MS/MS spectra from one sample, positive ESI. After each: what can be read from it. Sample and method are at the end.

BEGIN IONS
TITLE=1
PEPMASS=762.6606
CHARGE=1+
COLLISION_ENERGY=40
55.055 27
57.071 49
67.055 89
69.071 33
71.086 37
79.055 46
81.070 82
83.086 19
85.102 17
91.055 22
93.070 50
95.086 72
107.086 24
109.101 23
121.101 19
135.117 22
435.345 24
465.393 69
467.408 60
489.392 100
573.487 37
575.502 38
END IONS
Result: [M+NH4]+ of TG 44:3, C47H84O6 (rule-based lipid annotation). tR 888 s.
Peaks: 575.502 = C37H67O4+; 573.487 = C37H65O4+; 465.393 = C29H53O4+; 135.117 = C10H15+; 121.101 = C9H13+; 109.101 = C8H13+; 107.086 = C8H11+; 95.086 = C7H11+; 93.070 = C7H9+; 91.055 = C7H7+; 85.102 = C6H13+; 83.086 = C6H11+; 81.070 = C6H9+; 79.055 = C6H7+; 71.086 = C5H11+; 69.071 = C5H9+; 67.055 = C5H7+; 57.071 = C4H9+; 55.055 = C4H7+

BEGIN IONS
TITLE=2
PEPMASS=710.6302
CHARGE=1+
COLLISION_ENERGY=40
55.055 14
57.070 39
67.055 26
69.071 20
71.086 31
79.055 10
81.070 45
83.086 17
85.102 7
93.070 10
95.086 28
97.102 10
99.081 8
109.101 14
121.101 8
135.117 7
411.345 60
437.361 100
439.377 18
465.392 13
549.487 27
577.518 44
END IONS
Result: Level 3: TG 40:1 | C43H80O6 | [M+NH4]+. Sum composition; the individual chains are not resolved. tR 880 s.
Peaks: 577.518 = C37H69O4+; 549.487 = C35H65O4+; 135.117 = C10H15+; 121.101 = C9H13+; 109.101 = C8H13+; 99.081 = C6H11O+; 97.102 = C7H13+; 95.086 = C7H11+; 93.070 = C7H9+; 85.102 = C6H13+; 83.086 = C6H11+; 81.070 = C6H9+; 79.055 = C6H7+; 71.086 = C5H11+; 69.071 = C5H9+; 67.055 = C5H7+; 57.070 = C4H9+; 55.055 = C4H7+

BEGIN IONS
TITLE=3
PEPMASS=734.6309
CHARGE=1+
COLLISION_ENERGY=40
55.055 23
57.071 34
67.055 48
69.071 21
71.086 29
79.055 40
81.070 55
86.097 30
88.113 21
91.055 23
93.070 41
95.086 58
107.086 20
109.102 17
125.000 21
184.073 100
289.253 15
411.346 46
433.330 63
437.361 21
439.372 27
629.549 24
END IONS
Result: Precursor ion composition C45H84NO6+; no structure assigned. tR 870 s.
Peaks: 629.549 = C41H73O4+; 411.346 = C25H47O4+; 289.253 = C20H33O+; 184.073 = C9H12O4+•; 109.102 = C8H13+; 107.086 = C8H11+; 95.086 = C7H11+; 93.070 = C7H9+; 91.055 = C7H7+; 88.113 = C5H14N+; 86.097 = C5H12N+; 81.070 = C6H9+; 79.055 = C6H7+; 71.086 = C5H11+; 69.071 = C5H9+; 67.055 = C5H7+; 57.071 = C4H9+; 55.055 = C4H7+

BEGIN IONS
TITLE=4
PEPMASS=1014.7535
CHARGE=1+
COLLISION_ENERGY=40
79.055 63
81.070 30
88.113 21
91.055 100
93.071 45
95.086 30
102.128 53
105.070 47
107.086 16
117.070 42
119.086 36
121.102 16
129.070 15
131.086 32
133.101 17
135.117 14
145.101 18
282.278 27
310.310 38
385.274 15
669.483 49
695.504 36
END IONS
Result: Composition C67H100NO6+; not identified further. Likely class: Glycerolipids. (p = 0.92). tR 885 s.
Peaks: 695.504 = C47H67O4+; 385.274 = C25H37O3+; 310.310 = C20H40NO+; 282.278 = C18H36NO+; 145.101 = C11H13+; 135.117 = C10H15+; 133.101 = C10H13+; 131.086 = C10H11+; 129.070 = C10H9+; 121.102 = C9H13+; 119.086 = C9H11+; 117.070 = C9H9+; 107.086 = C8H11+; 105.070 = C8H9+; 95.086 = C7H11+; 93.071 = C7H9+; 91.055 = C7H7+; 81.070 = C6H9+; 79.055 = C6H7+

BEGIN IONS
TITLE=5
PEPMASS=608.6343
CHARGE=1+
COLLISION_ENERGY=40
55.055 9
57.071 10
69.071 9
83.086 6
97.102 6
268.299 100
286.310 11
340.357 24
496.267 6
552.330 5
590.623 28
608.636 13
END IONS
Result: C40H82NO2+; most likely C40H81NO2 as [M+H]+. No structure assigned. (p = 0.84). tR 877 s.
Peaks: 608.636 = precursor; 590.623 = C40H80NO+ (loss of H2O); 340.357 = C22H46NO+; 286.310 = C18H40NO+; 268.299 = C18H38N+; 97.102 = C7H13+; 83.086 = C6H11+; 69.071 = C5H9+; 57.071 = C4H9+; 55.055 = C4H7+
Chance of each structure for C40H81NO2 [M+H]+: N-[(2S,3R)-3-hydroxyoctadecan-2-yl]docosanamide, CCCCCCCCCCCCCCCCCCCCCC(=O)NC(C)C(O)CCCCCCCCCCCCCCC, p=0.30; none of these, p=0.70

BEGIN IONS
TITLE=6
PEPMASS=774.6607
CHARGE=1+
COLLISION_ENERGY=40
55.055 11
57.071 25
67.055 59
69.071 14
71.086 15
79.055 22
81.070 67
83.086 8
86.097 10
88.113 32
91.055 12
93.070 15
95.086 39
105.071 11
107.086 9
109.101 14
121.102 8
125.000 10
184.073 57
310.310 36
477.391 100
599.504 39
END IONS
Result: Formula only (level 4): ion C48H88NO6+; adduct uncertain. tR 877 s.
Peaks: 599.504 = C39H67O4+; 310.310 = C20H40NO+; 184.073 = C9H12O4+•; 121.102 = C9H13+; 109.101 = C8H13+; 107.086 = C8H11+; 105.071 = C8H9+; 95.086 = C7H11+; 93.070 = C7H9+; 91.055 = C7H7+; 88.113 = C5H14N+; 86.097 = C5H12N+; 83.086 = C6H11+; 81.070 = C6H9+; 79.055 = C6H7+; 71.086 = C5H11+; 69.071 = C5H9+; 67.055 = C5H7+; 57.071 = C4H9+; 55.055 = C4H7+

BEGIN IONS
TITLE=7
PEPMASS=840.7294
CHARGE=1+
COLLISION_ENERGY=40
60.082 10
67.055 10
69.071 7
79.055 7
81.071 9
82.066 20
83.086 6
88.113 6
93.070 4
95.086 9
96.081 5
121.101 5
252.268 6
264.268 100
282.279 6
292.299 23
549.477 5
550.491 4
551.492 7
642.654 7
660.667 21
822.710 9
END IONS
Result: [M+H]+ of HexCer 18:1;O2/26:0, C50H97NO8 (rule-based lipid annotation). tR 879 s.
Peaks: 660.667 = C44H86NO2+; 642.654 = C44H84NO+; 292.299 = C20H38N+; 282.279 = C18H36NO+; 264.268 = C18H34N+; 121.101 = C9H13+; 96.081 = C6H10N+; 95.086 = C7H11+; 93.070 = C7H9+; 88.113 = C5H14N+; 83.086 = C6H11+; 82.066 = C5H8N+; 81.071 = C6H9+; 79.055 = C6H7+; 69.071 = C5H9+; 67.055 = C5H7+

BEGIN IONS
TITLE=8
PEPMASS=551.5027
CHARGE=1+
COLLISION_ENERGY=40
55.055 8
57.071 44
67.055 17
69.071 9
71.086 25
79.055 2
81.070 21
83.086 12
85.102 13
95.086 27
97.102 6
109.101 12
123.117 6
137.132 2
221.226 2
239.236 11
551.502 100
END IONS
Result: Composition C35H67O4+; not identified further. Likely class: Glycerolipids. (p = 1.00). tR 883 s.
Peaks: 551.502 = precursor; 239.236 = C16H31O+; 221.226 = C16H29+; 137.132 = C10H17+; 123.117 = C9H15+; 109.101 = C8H13+; 97.102 = C7H13+; 95.086 = C7H11+; 85.102 = C6H13+; 83.086 = C6H11+; 81.070 = C6H9+; 79.055 = C6H7+; 71.086 = C5H11+; 69.071 = C5H9+; 67.055 = C5H7+; 57.071 = C4H9+; 55.055 = C4H7+

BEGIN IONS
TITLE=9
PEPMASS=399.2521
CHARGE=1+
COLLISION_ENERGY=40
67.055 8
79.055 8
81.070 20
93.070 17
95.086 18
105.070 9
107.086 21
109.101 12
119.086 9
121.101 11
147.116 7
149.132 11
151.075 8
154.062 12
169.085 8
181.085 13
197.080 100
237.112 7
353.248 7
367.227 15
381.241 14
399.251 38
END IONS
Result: Tentative composition C25H35O4+. (p = 0.74). tR 889 s.
Peaks: 399.251 = precursor; 381.241 = C25H33O3+ (loss of H2O); 367.227 = C24H31O3+ (loss of CH4O); 353.248 = C24H33O2+ (loss of CH2O2); 237.112 = C13H17O4+; 197.080 = C10H13O4+; 154.062 = C8H10O3+•; 151.075 = C9H11O2+; 149.132 = C11H17+; 147.116 = C11H15+; 121.101 = C9H13+; 119.086 = C9H11+; 109.101 = C8H13+; 107.086 = C8H11+; 105.070 = C8H9+; 95.086 = C7H11+; 93.070 = C7H9+; 81.070 = C6H9+; 79.055 = C6H7+; 67.055 = C5H7+

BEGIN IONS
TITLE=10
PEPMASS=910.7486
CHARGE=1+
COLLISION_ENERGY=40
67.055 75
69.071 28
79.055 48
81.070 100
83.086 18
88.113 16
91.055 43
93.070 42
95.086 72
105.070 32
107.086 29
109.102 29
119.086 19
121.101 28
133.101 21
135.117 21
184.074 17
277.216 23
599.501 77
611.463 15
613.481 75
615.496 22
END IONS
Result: Composition C55H101NNaO7+; not identified further. This ion alone may not settle the call. (p = 0.91). tR 867 s.
Peaks: 615.496 = C37H68NaO5+; 611.463 = C37H64NaO5+; 599.501 = C37H68NaO4+; 184.074 = C10H11NNaO+; 135.117 = C10H15+; 133.101 = C10H13+; 121.101 = C9H13+; 119.086 = C9H11+; 109.102 = C8H13+; 107.086 = C8H11+; 105.070 = C8H9+; 95.086 = C7H11+; 93.070 = C7H9+; 91.055 = C7H7+; 88.113 = C5H14N+; 83.086 = C6H11+; 81.070 = C6H9+; 79.055 = C6H7+; 69.071 = C5H9+; 67.055 = C5H7+

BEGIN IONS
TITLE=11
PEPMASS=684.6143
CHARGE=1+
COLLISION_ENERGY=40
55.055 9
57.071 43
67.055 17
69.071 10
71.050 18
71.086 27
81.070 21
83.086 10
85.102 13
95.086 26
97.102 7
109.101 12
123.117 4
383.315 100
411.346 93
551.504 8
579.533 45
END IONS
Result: Lipid: TG 38:0 (C41H78O6, [M+NH4]+). tR 884 s.
Peaks: 579.533 = C37H71O4+; 551.504 = C35H67O4+; 383.315 = C23H43O4+; 123.117 = C9H15+; 109.101 = C8H13+; 97.102 = C7H13+; 95.086 = C7H11+; 85.102 = C6H13+; 83.086 = C6H11+; 81.070 = C6H9+; 71.086 = C5H11+; 71.050 = C4H7O+; 69.071 = C5H9+; 67.055 = C5H7+; 57.071 = C4H9+; 55.055 = C4H7+

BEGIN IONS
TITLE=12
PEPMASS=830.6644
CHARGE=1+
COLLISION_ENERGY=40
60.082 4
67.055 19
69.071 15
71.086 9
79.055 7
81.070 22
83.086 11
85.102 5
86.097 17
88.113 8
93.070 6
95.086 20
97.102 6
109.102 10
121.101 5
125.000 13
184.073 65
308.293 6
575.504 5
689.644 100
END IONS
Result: Composition C47H93NO8P+; not identified further. Likely class: Glycerophospholipids. (p = 0.99). tR 878 s.
Peaks: 689.644 = C45H85O4+; 575.504 = C37H67O4+; 184.073 = C5H15NO4P+; 125.000 = C2H6O4P+; 121.101 = C9H13+; 109.102 = C8H13+; 97.102 = C7H13+; 95.086 = C7H11+; 93.070 = C7H9+; 88.113 = C5H14N+; 86.097 = C5H12N+; 85.102 = C6H13+; 83.086 = C6H11+; 81.070 = C6H9+; 79.055 = C6H7+; 71.086 = C5H11+; 69.071 = C5H9+; 67.055 = C5H7+; 60.082 = C3H10N+

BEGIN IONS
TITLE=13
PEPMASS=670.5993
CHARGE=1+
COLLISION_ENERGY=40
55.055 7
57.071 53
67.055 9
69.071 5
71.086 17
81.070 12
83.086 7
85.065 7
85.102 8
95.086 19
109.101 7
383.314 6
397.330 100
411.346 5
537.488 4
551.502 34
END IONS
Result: Lipid: TG 37:0 (C40H76O6, [M+NH4]+). tR 868 s.
Peaks: 551.502 = C35H67O4+; 537.488 = C34H65O4+; 397.330 = C24H45O4+; 109.101 = C8H13+; 95.086 = C7H11+; 85.102 = C6H13+; 85.065 = C5H9O+; 83.086 = C6H11+; 81.070 = C6H9+; 71.086 = C5H11+; 69.071 = C5H9+; 67.055 = C5H7+; 57.071 = C4H9+; 55.055 = C4H7+

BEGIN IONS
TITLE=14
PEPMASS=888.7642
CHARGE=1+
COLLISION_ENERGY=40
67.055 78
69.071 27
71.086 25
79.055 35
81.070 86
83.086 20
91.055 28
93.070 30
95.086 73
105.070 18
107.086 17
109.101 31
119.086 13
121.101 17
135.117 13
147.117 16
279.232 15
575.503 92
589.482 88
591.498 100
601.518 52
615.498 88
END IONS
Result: Tentative composition C55H102NO7+. tR 887 s.
Peaks: 615.498 = C39H67O5+; 601.518 = C39H69O4+; 591.498 = C37H67O5+; 589.482 = C37H65O5+; 575.503 = C37H67O4+; 279.232 = C18H31O2+; 147.117 = C11H15+; 135.117 = C10H15+; 121.101 = C9H13+; 119.086 = C9H11+; 109.101 = C8H13+; 107.086 = C8H11+; 105.070 = C8H9+; 95.086 = C7H11+; 93.070 = C7H9+; 91.055 = C7H7+; 83.086 = C6H11+; 81.070 = C6H9+; 79.055 = C6H7+; 71.086 = C5H11+; 69.071 = C5H9+; 67.055 = C5H7+

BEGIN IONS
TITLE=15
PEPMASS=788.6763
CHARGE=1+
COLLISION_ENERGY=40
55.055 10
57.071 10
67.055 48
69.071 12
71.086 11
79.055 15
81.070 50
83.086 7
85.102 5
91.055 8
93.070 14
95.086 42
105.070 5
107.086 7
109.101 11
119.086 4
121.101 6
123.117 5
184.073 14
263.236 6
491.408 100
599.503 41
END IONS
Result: Level 3: TG 46:4 | C49H86O6 | [M+NH4]+. Only the total of carbons and double bonds is known. tR 887 s.
Peaks: 599.503 = C39H67O4+; 263.236 = C18H31O+; 123.117 = C9H15+; 121.101 = C9H13+; 119.086 = C9H11+; 109.101 = C8H13+; 107.086 = C8H11+; 105.070 = C8H9+; 95.086 = C7H11+; 93.070 = C7H9+; 91.055 = C7H7+; 85.102 = C6H13+; 83.086 = C6H11+; 81.070 = C6H9+; 79.055 = C6H7+; 71.086 = C5H11+; 69.071 = C5H9+; 67.055 = C5H7+; 57.071 = C4H9+; 55.055 = C4H7+

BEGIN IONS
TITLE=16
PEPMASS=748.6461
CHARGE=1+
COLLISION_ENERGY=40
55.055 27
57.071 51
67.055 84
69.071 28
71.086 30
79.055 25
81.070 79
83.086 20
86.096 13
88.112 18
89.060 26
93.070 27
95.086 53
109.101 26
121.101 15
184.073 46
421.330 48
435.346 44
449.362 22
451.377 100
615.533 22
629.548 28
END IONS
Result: Level 4: C46H86NO6+. tR 875 s.
Peaks: 615.533 = C40H71O4+; 451.377 = C28H51O4+; 449.362 = C28H49O4+; 435.346 = C27H47O4+; 184.073 = C9H12O4+•; 121.101 = C9H13+; 109.101 = C8H13+; 95.086 = C7H11+; 93.070 = C7H9+; 88.112 = C5H14N+; 86.096 = C5H12N+; 83.086 = C6H11+; 81.070 = C6H9+; 79.055 = C6H7+; 71.086 = C5H11+; 69.071 = C5H9+; 67.055 = C5H7+; 57.071 = C4H9+; 55.055 = C4H7+

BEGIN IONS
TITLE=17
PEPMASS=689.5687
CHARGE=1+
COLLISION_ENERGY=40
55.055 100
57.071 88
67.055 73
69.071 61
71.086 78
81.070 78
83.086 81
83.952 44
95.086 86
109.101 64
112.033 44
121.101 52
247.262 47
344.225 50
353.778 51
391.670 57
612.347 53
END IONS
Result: Tentative composition C41H78NaO6+. tR 883 s.
Peaks: 121.101 = C9H13+; 109.101 = C8H13+; 95.086 = C7H11+; 83.086 = C6H11+; 81.070 = C6H9+; 71.086 = C5H11+; 69.071 = C5H9+; 67.055 = C5H7+; 57.071 = C4H9+; 55.055 = C4H7+

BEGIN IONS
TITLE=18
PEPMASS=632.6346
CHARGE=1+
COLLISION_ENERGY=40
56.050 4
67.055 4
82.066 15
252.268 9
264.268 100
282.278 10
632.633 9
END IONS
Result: Composition C42H82NO2+; not identified further. Likely class: Sphingolipids. (p = 1.00). tR 875 s.
Peaks: 632.633 = precursor; 264.268 = C18H34N+; 252.268 = C17H34N+; 82.066 = C5H8N+; 67.055 = C5H7+; 56.050 = C3H6N+

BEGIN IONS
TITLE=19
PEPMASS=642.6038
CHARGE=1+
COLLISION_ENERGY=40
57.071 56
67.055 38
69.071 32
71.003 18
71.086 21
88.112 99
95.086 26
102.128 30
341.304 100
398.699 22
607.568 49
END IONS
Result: Composition C39H80NO5+; not identified further. Likely class: Glycerolipids. (p = 1.00). tR 873 s.
Peaks: 607.568 = C39H75O4+ (loss of H2O + NH3); 341.304 = C21H41O3+; 95.086 = C7H11+; 71.086 = C5H11+; 69.071 = C5H9+; 67.055 = C5H7+; 57.071 = C4H9+

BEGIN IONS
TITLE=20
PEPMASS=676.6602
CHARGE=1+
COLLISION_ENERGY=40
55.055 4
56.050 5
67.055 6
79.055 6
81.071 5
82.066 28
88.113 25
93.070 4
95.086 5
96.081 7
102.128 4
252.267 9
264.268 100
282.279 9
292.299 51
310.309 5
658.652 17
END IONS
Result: Level 3: Cer 44:2;O2 | C44H85NO3 | [M+H]+. Only the total of carbons and double bonds is known. tR 877 s.
Peaks: 658.652 = C44H84NO2+ (loss of H2O); 292.299 = C20H38N+; 282.279 = C18H36NO+; 264.268 = C18H34N+; 102.128 = C6H16N+; 96.081 = C6H10N+; 95.086 = C7H11+; 93.070 = C7H9+; 88.113 = C5H14N+; 82.066 = C5H8N+; 81.071 = C6H9+; 79.055 = C6H7+; 67.055 = C5H7+; 56.050 = C3H6N+; 55.055 = C4H7+

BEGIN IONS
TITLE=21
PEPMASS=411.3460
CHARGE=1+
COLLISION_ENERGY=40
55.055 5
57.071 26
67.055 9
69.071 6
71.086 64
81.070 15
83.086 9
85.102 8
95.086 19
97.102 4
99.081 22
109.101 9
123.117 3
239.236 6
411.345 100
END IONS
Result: Composition C25H47O4+; not identified further. Likely class: Glycerolipids. May be an in-source fragment. (p = 1.00). tR 882 s.
Peaks: 411.345 = precursor; 239.236 = C16H31O+; 123.117 = C9H15+; 109.101 = C8H13+; 99.081 = C6H11O+; 97.102 = C7H13+; 95.086 = C7H11+; 85.102 = C6H13+; 83.086 = C6H11+; 81.070 = C6H9+; 71.086 = C5H11+; 69.071 = C5H9+; 67.055 = C5H7+; 57.071 = C4H9+; 55.055 = C4H7+

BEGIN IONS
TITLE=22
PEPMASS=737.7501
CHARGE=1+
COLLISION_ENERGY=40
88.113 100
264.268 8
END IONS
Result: Ion C47H97N2O3+; neutral C47H96N2O3, RDBE 1; structure open. tR 878 s.
Peaks: 264.268 = C18H34N+; 88.113 = C5H14N+

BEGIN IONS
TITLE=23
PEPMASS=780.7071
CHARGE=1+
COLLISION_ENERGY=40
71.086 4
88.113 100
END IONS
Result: Composition C48H94NO6+; not identified further. (p = 0.95). tR 880 s.
Peaks: 71.086 = C5H11+

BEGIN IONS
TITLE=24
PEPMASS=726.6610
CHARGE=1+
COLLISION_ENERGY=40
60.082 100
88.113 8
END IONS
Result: Composition C44H88NO6+; not identified further. (p = 0.95). tR 877 s.

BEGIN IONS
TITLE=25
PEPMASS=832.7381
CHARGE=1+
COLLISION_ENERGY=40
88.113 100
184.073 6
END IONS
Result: Composition C52H98NO6+; not identified further. Likely class: Glycerolipids. (p = 0.96). tR 885 s.

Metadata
Species: Mus musculus
Acquired on: Thermo Q Exactive Plus Orbitrap
Treatment: sham surgery (control)
Time: 2 weeks post-surgery
Method: positive ion mode, reversed phase C18
Material: heart
Genotype: Fgf21 floxed control (wild type)
This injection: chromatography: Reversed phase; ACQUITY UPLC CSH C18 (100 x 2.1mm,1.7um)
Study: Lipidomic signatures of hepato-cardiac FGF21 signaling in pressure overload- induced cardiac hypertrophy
